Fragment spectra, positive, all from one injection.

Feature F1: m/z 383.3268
67.0546[7] (C5H7+); 70.0655[18] (C4H8N+); 72.0811[62] (C4H10N+);
81.0701[9] (C6H9+); 93.0700[4] (C7H9+); 95.0856[9] (C7H11+);
109.1012[4] (C8H13+); 121.1012[5] (C9H13+); 133.1013[4] (C10H13+);
348.2898[56] (C22H38NO2+ (loss of H2O + NH3)); 349.2933[15]; 365.3164[100] (C22H41N2O2+ (loss of H2O));
366.3197[29]
Result: Ion C22H43N2O3+, likely [M+H]+ of C22H42N2O3; structure open. Estimated probability 0.96. It comes off at 237 s.

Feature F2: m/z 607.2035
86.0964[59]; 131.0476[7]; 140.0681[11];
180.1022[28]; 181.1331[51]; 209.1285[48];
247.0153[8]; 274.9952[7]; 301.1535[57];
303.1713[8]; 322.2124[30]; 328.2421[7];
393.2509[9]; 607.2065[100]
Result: Not annotated. It comes off at 237 s.

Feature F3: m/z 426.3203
81.0702[24] (C6H9+); 93.0699[10] (C7H9+); 95.0855[18] (C7H11+);
109.1013[15] (C8H13+); 133.1011[18] (C10H13+); 135.1170[15] (C10H15+);
145.1012[15] (C11H13+); 147.1168[13] (C11H15+); 159.1170[24] (C12H15+);
161.1328[14] (C12H17+); 337.2527[19] (C24H33O+ (loss of H11NO4)); 355.2636[100] (C24H35O2+ (loss of H9NO3));
356.2675[31]; 373.2742[49] (C24H37O3+ (loss of 2 H2O + NH3))
Result: [M+NH4]+ of C24H40O5: cholic acid, CC(CCC(=O)O)C1CCC2C3C(O)CC4CC(O)CCC4(C)C3CC(O)C12C, or an isomer much like it. Likely class: Steroids and steroid derivatives. Estimated probability 0.96. It comes off at 236 s.
Candidates for C24H40O5 [M+NH4]+, with the chance of each: cholic acid, CC(CCC(=O)O)C1CCC2C3C(O)CC4CC(O)CCC4(C)C3CC(O)C12C, p=0.44; Muricholic acid, CC(CCC(=O)O)C1CCC2C3C(O)C(O)C4CC(O)CCC4(C)C3CCC12C, p=0.10; CC(CCC(=O)O)C1C(O)CC2C3C(O)CC4CCCCC4(C)C3CC(O)C21C, p=0.07; CC(CCC(=O)O)C1CC(O)C2C3CCC4CC(O)CCC4(C)C3C(O)CC12C, p=0.05; 1,3,12-Trihydroxycholan-24-oic acid, CC(CCC(=O)O)C1CCC2C3CCC4CC(O)CC(O)C4(C)C3CC(O)C12C, p=0.04; something else, p=0.30

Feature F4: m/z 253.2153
55.0547[40] (C4H7+); 67.0546[37] (C5H7+); 69.0702[100] (C5H9+);
81.0701[73] (C6H9+); 83.0857[79] (C6H11+); 95.0856[77] (C7H11+);
97.1012[83] (C7H13+); 109.1012[39] (C8H13+); 121.1012[58] (C9H13+);
133.1010[39] (C10H13+); 135.1167[59] (C10H15+); 217.1951[65] (C16H25+ (loss of 2 H2O));
235.2058[45] (C16H27O+ (loss of H2O)); 253.2161[42] (C16H29O2+ precursor)
Result: Ion formula C16H29O2+; adduct and structure open. Estimated probability 1.00. It comes off at 235 s.

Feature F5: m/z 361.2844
67.0546[20] (C5H7+); 70.0655[33] (C4H8N+); 72.0811[72] (C4H10N+);
81.0700[23] (C6H9+); 109.1011[14] (C8H13+); 147.0806[15] (C10H11O+);
163.0754[19] (C10H11O2+); 168.1389[11] (C10H18NO+); 175.0753[15] (C11H11O2+);
245.1898[17] (C17H25O+); 273.1841[15] (C18H25O2+ (loss of C4H12N2)); 344.2585[55] (C22H34NO2+ (loss of NH3));
345.2625[15]; 361.2851[100] (C22H37N2O2+ precursor)
Result: Ion formula C22H37N2O2+; adduct and structure open. Estimated probability 0.99. It comes off at 235 s.

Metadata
Organism: Mus musculus
Mass spectrometer: Q Exactive
Material: feces
Strain: C57BL/6N
Method: C18 UHPLC, Q Exactive, positive mode
Project: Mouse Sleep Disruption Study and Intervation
Tags: Sleep Disruption
